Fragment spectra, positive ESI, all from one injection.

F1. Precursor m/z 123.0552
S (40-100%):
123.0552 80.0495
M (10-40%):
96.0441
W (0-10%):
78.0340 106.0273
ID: Ion formula C6H7N2O+; adduct and structure open. Likely class: Pyridines and derivatives. Confidence 1.00. It comes off at 3.1 min.
Annotated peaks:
123.0552 = C6H7N2O+ precursor
106.0273 = C6H4NO+ loss of NH3
96.0441 = C5H6NO+ loss of HCN
80.0495 = C5H6N+ loss of HNCO
78.0340 = C5H4N+ loss of CH3NO

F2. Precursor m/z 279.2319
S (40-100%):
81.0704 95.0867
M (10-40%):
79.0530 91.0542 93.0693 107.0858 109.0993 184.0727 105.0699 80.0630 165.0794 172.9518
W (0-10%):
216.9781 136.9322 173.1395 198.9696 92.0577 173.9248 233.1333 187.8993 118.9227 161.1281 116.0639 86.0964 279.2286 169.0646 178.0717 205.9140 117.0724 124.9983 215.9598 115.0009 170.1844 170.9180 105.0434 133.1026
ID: Ion formula C18H31O2+; adduct and structure open. Confidence 0.99. It comes off at 3.6 min.
Annotated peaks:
279.2286 = C18H31O2+ precursor
107.0858 = C8H11+
105.0699 = C8H9+
95.0867 = C7H11+
93.0693 = C7H9+
91.0542 = C7H7+
81.0704 = C6H9+
79.0530 = C6H7+

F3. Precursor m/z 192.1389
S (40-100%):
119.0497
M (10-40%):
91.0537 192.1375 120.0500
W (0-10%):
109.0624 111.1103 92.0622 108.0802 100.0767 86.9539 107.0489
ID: Ion formula C12H18NO+; adduct and structure open. Likely class: Benzene and substituted derivatives. Confidence 1.00. It comes off at 3.0 min.
Annotated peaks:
192.1375 = C12H18NO+ precursor
119.0497 = C8H7O+ loss of C4H11N
108.0802 = C7H10N+ loss of C5H8O
107.0489 = C7H7O+ loss of C5H11N
100.0767 = C5H10NO+ loss of C7H8
91.0537 = C7H7+

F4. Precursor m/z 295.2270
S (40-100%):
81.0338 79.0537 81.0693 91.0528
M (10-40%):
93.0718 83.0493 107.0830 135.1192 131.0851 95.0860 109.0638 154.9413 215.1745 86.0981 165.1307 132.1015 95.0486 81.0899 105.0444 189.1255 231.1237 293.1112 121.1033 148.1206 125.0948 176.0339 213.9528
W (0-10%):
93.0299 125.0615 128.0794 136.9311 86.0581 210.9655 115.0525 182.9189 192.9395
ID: No annotation. It comes off at 3.6 min.

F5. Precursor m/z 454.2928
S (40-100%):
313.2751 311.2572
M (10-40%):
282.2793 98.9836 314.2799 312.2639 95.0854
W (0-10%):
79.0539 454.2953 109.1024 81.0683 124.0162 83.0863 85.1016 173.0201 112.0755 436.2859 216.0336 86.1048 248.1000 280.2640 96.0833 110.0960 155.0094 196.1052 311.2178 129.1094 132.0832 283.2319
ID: Fragments are those of a lysophosphatidylethanolamine. Mass fits LPE 16:0, C21H44NO7P, as [M+H]+. It comes off at 3.4 min.
Annotated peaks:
454.2953 = C21H45NO7P+ precursor
436.2859 = C21H43NO6P+ loss of H2O
313.2751 = C19H37O3+
311.2572 = C19H35O3+
282.2793 = C18H36NO+
280.2640 = C18H34NO+
173.0201 = C3H10O6P+
155.0094 = C3H8O5P+
124.0162 = C2H7NO3P+
112.0755 = C6H10NO+
110.0960 = C7H12N+
109.1024 = C8H13+
98.9836 = H4O4P+
95.0854 = C7H11+
85.1016 = C6H13+
83.0863 = C6H11+
79.0539 = C6H7+

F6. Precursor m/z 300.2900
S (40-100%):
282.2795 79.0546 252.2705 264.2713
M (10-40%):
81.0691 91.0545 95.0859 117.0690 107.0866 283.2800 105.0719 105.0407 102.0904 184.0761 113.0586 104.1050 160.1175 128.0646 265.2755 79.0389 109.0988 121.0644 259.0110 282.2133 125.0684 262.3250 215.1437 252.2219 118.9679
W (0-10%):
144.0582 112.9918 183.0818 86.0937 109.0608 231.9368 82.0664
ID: Ion formula C18H38NO2+; adduct and structure open. Confidence 0.99. It comes off at 3.2 min.
Annotated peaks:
282.2795 = C18H36NO+ loss of H2O
252.2705 = C17H34N+ loss of CH4O2
113.0586 = C6H9O2+
107.0866 = C8H11+
102.0904 = C5H12NO+
95.0859 = C7H11+
91.0545 = C7H7+
82.0664 = C5H8N+
81.0691 = C6H9+
79.0546 = C6H7+

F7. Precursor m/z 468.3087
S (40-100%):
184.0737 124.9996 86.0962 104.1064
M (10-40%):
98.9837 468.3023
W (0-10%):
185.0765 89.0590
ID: LPC 14:0, C22H46NO7P, [M+H]+; lysophosphatidylcholine by its class-specific fragments. It comes off at 3.8 min.
Annotated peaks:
184.0737 = C5H15NO4P+
124.9996 = C2H6O4P+
104.1064 = C5H14NO+
98.9837 = H4O4P+
89.0590 = C4H9O2+
86.0962 = C5H12N+

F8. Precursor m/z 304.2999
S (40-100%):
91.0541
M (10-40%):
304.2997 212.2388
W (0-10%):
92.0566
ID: Benzododecinium, CCCCCCCCCCCC[N+](C)(C)Cc1ccccc1 or a close isomer (C21H38N, [M]+). Confidence 0.96. It comes off at 3.3 min.
Annotated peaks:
304.2997 = C21H38N+ precursor
212.2388 = C14H30N+ loss of C7H8
91.0541 = C7H7+
Structure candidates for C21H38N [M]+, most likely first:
0.96 Benzododecinium, CCCCCCCCCCCC[N+](C)(C)Cc1ccccc1
0.04 other

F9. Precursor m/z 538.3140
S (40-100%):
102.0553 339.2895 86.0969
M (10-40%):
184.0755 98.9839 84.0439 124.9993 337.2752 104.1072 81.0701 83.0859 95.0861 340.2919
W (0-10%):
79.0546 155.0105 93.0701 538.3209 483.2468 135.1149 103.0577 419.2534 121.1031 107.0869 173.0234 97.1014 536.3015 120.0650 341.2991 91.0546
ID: C25H49NO9P+; most likely C25H48NO9P as [M+H]+. No structure assigned. Likely class: Glycerophospholipids. Confidence 0.96. It comes off at 3.7 min.
Annotated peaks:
419.2534 = C21H40O6P+
339.2895 = C21H39O3+
337.2752 = C21H37O3+
184.0755 = C12H10NO+
155.0105 = C3H8O5P+
124.9993 = C2H6O4P+
120.0650 = C4H10NO3+
107.0869 = C8H11+
104.1072 = C5H14NO+
102.0553 = C4H8NO2+
98.9839 = H4O4P+
97.1014 = C7H13+
95.0861 = C7H11+
93.0701 = C7H9+
91.0546 = C7H7+
86.0969 = C5H12N+
84.0439 = C4H6NO+
83.0859 = C6H11+
81.0701 = C6H9+
79.0546 = C6H7+
Structure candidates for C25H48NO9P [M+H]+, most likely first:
0.26 CCCCCCCCC=CCCCCCCCC(=O)OCC(O)COP(=O)(O)OC(C)C(N)C(=O)O
0.05 CCCCCCCCC=CCCCCCCCC(=O)OCC(O)COP(=O)(O)OCC(N)C(=O)OC
0.69 other

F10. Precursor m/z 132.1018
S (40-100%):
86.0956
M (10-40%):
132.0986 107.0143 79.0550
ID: C6H14NO2+; most likely C6H13NO2 as [M+H]+. No structure assigned. Confidence 0.94. It comes off at 3.8 min.
Annotated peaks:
86.0956 = C5H12N+ loss of CH2O2
79.0550 = C6H7+ loss of 2 H2O + NH3
Structure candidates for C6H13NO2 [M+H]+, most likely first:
0.27 Isoleucine, CCC(C)C(N)C(=O)O
0.05 Leucine, CC(C)CC(N)C(=O)O
0.68 other

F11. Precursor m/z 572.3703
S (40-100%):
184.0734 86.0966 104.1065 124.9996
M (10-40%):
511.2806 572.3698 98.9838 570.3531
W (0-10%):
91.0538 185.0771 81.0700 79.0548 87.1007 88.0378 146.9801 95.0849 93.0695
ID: Lipid LPC 22:4 (C30H54NO7P, [M+H]+); chains and positions are not fixed. Confidence 0.92. It comes off at 3.6 min.
Annotated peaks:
572.3698 = C30H55NO7P+ precursor
184.0734 = C5H15NO4P+
124.9996 = C2H6O4P+
104.1065 = C5H14NO+
98.9838 = H4O4P+
95.0849 = C7H11+
93.0695 = C7H9+
91.0538 = C7H7+
86.0966 = C5H12N+
81.0700 = C6H9+
79.0548 = C6H7+

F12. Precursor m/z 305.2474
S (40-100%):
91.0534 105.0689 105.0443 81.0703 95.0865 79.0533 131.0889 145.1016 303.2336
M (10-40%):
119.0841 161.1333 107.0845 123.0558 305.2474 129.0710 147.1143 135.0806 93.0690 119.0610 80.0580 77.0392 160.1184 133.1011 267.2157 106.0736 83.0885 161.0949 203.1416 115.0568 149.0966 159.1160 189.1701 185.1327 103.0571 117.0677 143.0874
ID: Ion formula C20H33O2+; adduct and structure open. Confidence 1.00. It comes off at 3.7 min.
Annotated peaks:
305.2474 = C20H33O2+ precursor
203.1416 = C14H19O+
161.1333 = C12H17+
161.0949 = C11H13O+
159.1160 = C12H15+
149.0966 = C10H13O+
145.1016 = C11H13+
135.0806 = C9H11O+
133.1011 = C10H13+
129.0710 = C10H9+
119.0841 = C9H11+
107.0845 = C8H11+
105.0689 = C8H9+
95.0865 = C7H11+
93.0690 = C7H9+
91.0534 = C7H7+
81.0703 = C6H9+
79.0533 = C6H7+
77.0392 = C6H5+

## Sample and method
Sample origin: Mus musculus
Acquired on: maXis
Data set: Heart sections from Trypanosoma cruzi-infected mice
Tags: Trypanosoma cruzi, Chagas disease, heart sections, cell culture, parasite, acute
